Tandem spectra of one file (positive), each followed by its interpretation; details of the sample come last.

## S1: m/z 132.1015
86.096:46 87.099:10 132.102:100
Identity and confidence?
Ion C6H14NO2+, likely [M+H]+ of C6H13NO2; structure open. RT 2.0 min.
Peaks:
132.102 C6H14NO2+ (precursor)
86.096 C5H12N+ (CH2O2 lost)
Candidates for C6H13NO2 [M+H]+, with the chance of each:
Leucine, CC(C)CC(N)C(=O)O 14%
Isoleucine, CCC(C)C(N)C(=O)O 8%
other 78%

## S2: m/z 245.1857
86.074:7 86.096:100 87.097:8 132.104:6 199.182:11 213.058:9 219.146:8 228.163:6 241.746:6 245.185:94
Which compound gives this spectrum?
Ion C12H25N2O3+, likely [M+H]+ of C12H24N2O3; structure open. RT 2.1 min.
Peaks:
245.185 C12H25N2O3+ (precursor)
199.182 C11H23N2O+ (CH2O2 lost)
86.096 C5H12N+
Candidates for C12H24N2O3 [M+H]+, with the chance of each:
Leucylleucine, CC(C)CC(N)C(=O)NC(CC(C)C)C(=O)O 25%
H-Leu-Ile-OH, CCC(C)C(NC(=O)C(N)CC(C)C)C(=O)O 12%
H-Ile-Leu-OH, CCC(C)C(N)C(=O)NC(CC(C)C)C(=O)O 4%
other 59%

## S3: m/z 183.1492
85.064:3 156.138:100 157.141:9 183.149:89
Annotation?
Ion C10H19N2O+, likely [M+H]+ of C10H18N2O; structure open. RT 3.4 min.
Peaks:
183.149 C10H19N2O+ (precursor)
156.138 C9H18NO+ (HCN lost)

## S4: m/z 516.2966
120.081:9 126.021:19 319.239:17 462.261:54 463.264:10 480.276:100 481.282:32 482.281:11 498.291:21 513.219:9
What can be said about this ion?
Ion formula probably C26H46NO7S+. RT 4.0 min.
Peaks:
498.291 C26H44NO6S+ (H2O lost)
480.276 C26H42NO5S+ (2 H2O lost)
319.239 C24H31+
126.021 C2H8NO3S+
120.081 C8H10N+
Candidates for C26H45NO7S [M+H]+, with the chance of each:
taurohyocholic acid, CC(CCC(=O)NCCS(=O)(=O)O)C1CCC2C3C(O)C(O)C4CC(O)CCC4(C)C3CCC12C 14%
CC(CCC(=O)NCCS(=O)(=O)O)C1CCC2C3(O)CCC4CC(O)CCC4(C)C3CC(O)C12C 5%
other 81%

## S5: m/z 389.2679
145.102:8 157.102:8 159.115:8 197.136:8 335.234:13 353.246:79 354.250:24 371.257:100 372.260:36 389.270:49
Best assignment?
Composition C24H37O4+; not identified further. RT 4.2 min.
Peaks:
389.270 C24H37O4+ (precursor)
371.257 C24H35O3+ (H2O lost)
353.246 C24H33O2+ (2 H2O lost)
335.234 C24H31O+ (3 H2O lost)
159.115 C12H15+
157.102 C12H13+
145.102 C11H13+

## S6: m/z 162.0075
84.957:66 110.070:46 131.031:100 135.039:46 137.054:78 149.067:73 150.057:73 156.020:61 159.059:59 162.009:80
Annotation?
No confident match or formula. RT 4.3 min.

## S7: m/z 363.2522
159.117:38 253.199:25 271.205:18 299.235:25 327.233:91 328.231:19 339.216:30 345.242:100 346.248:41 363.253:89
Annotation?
Composition C22H35O4+; not identified further. RT 4.4 min.
Peaks:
363.253 C22H35O4+ (precursor)
345.242 C22H33O3+ (H2O lost)
327.233 C22H31O2+ (2 H2O lost)
299.235 C21H31O+ (CH2O2 + H2O lost)
271.205 C19H27O+ (C3H8O3 lost)
159.117 C12H15+

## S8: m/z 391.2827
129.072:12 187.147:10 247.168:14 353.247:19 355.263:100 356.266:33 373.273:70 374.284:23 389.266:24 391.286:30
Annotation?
Composition C24H39O4+; not identified further. RT 4.8 min.
Peaks:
391.286 C24H39O4+ (precursor)
373.273 C24H37O3+ (H2O lost)
355.263 C24H35O2+ (2 H2O lost)
247.168 C16H23O2+
187.147 C14H19+

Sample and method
Source: Mus musculus
Instrument: maXis
Preparation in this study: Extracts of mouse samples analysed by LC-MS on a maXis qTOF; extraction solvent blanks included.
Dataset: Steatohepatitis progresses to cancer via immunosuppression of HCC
Keywords: HCC, NAFLD, NASH
